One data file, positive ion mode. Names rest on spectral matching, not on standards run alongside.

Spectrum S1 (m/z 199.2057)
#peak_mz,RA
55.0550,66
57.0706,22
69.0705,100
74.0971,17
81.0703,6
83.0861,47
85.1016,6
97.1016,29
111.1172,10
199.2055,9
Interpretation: Likely formula C13H26O ([M+H]+, ion C13H27O+). tR 0.1 min.
Fragment ions: 55.0550: C4H7+ loss of C9H20O; 57.0706: C4H9+ loss of C9H18O; 69.0705: C5H9+ loss of C8H18O; 81.0703: C6H9+ loss of C7H18O; 83.0861: C6H11+ loss of C7H16O; 85.1016: C6H13+ loss of C7H14O; 97.1016: C7H13+ loss of C6H14O; 111.1172: C8H15+ loss of C5H12O; 199.2055: precursor

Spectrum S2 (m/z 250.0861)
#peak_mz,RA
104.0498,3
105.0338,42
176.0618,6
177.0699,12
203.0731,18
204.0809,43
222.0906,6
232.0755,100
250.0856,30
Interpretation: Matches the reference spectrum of 2-Cyano-3,3-diphenylacrylic acid. Formula C16H11NO2, ion [M+H]+, structure N#CC(C(=O)O)=C(c1ccccc1)c1ccccc1. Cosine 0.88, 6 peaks. tR 0.1 min.
Fragment ions: 105.0338: C7H5O+ loss of C9H7NO; 177.0699: C14H9+ loss of C2H3NO2; 203.0731: C15H9N+•; 204.0809: C15H10N+ loss of CH2O2; 232.0755: C16H10NO+ loss of H2O; 250.0856: precursor

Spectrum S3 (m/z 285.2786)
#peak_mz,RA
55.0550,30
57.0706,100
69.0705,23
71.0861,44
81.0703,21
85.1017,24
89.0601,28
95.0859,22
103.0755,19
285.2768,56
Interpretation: Level 3: C18H36O2 | [M+H]+ | Methyl heptadecanoate or isomer | C(CCCC)CCCCCCCCCCCC(=O)OC Chain, branch and double-bond positions are not determined. Compound class: Lipids and lipid-like molecules > Fatty Acyls. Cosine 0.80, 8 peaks. tR 0.1 min.
Fragment ions: 57.0706: C4H9+; 69.0705: C5H9+; 71.0861: C5H11+; 81.0703: C6H9+; 95.0859: C7H11+ loss of C11H26O2; 103.0755: C5H11O2+ loss of C13H26; 285.2768: precursor

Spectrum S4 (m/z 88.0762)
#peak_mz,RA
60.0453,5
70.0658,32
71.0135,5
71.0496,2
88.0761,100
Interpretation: Likely formula C4H9NO ([M+H]+, ion C4H10NO+). tR 0.1 min.
Fragment ions: 60.0453: C2H6NO+ loss of C2H4; 70.0658: C4H8N+ loss of H2O; 71.0496: C4H7O+ loss of NH3; 88.0761: precursor
Chance of each structure for C4H9NO [M+H]+: 2-(1-Aziridinyl)ethanol, OCCN1CC1, p=0.32; pyrrolidin-3-ol, OC1CCNC1, p=0.06; 3-aminobutan-2-one, CC(=O)C(C)N, p=0.05; something else, p=0.57

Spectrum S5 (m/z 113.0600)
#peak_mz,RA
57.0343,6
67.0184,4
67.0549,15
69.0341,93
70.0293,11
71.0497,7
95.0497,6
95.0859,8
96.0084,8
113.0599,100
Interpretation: The ion is C6H9O2+. tR 0.1 min.
Fragment ions: 57.0343: C3H5O+ loss of C3H4O; 67.0184: C4H3O+ loss of C2H6O; 67.0549: C5H7+ loss of CH2O2; 69.0341: C4H5O+ loss of C2H4O; 71.0497: C4H7O+ loss of C2H2O; 95.0497: C6H7O+ loss of H2O; 113.0599: precursor
Chance of each structure for C6H10O3 [M+H-H2O]+: (Hydroxyethyl)methacrylate, C=C(C)C(=O)OCCO, p=0.30; something else, p=0.70

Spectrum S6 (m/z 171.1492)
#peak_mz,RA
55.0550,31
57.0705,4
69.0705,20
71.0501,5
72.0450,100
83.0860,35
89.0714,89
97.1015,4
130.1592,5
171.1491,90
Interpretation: Likely formula C9H18N2O ([M+H]+, ion C9H19N2O+). tR 0.0 min.
Fragment ions: 55.0550: C4H7+ loss of C5H12N2O; 69.0705: C5H9+ loss of C4H10N2O; 71.0501: C4H7O+ loss of C5H12N2; 72.0450: C3H6NO+ loss of C6H13N; 83.0860: C6H11+ loss of C3H8N2O; 89.0714: C3H9N2O+ loss of C6H10; 97.1015: C7H13+ loss of C2H6N2O; 171.1491: precursor
Chance of each structure for C9H18N2O [M+H]+: 3-Cyclohexyl-1,1-dimethylurea, CN(C)C(=O)NC1CCCCC1, p=0.24; something else, p=0.76

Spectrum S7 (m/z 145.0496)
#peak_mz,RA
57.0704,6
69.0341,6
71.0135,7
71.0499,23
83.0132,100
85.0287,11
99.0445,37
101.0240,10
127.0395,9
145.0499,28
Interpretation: The ion is C6H9O4+. tR 0.1 min.
Fragment ions: 57.0704: C4H9+ loss of C2O4; 69.0341: C4H5O+ loss of C2H4O3; 71.0135: C3H3O2+ loss of C3H6O2; 71.0499: C4H7O+ loss of C2H2O3; 83.0132: C4H3O2+ loss of C2H6O2; 85.0287: C4H5O2+ loss of C2H4O2; 99.0445: C5H7O2+ loss of CH2O2; 101.0240: C4H5O3+ loss of C2H4O; 127.0395: C6H7O3+ loss of H2O; 145.0499: precursor

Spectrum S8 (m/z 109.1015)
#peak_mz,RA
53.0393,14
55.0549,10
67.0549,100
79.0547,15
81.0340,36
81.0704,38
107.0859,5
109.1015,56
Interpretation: The ion is C8H13+. Possibly formed in the source. tR 0.1 min.
Fragment ions: 53.0393: C4H5+ loss of C4H8; 55.0549: C4H7+ loss of C4H6; 67.0549: C5H7+ loss of C3H6; 79.0547: C6H7+ loss of C2H6; 81.0704: C6H9+ loss of C2H4; 109.1015: precursor

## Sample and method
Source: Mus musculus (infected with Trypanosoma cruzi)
MS platform: Q Exactive
Study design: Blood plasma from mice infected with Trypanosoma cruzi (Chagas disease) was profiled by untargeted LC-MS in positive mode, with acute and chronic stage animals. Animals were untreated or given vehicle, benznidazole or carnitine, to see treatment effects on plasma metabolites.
Method: polar C18, positive mode, Q Exactive
Latitude and longitude as deposited: 35.19 N, 97.44 W
Material: blood plasma
Extract: methanol (100%)
Health: chronic Chagas disease
Treatment: untreated
Project: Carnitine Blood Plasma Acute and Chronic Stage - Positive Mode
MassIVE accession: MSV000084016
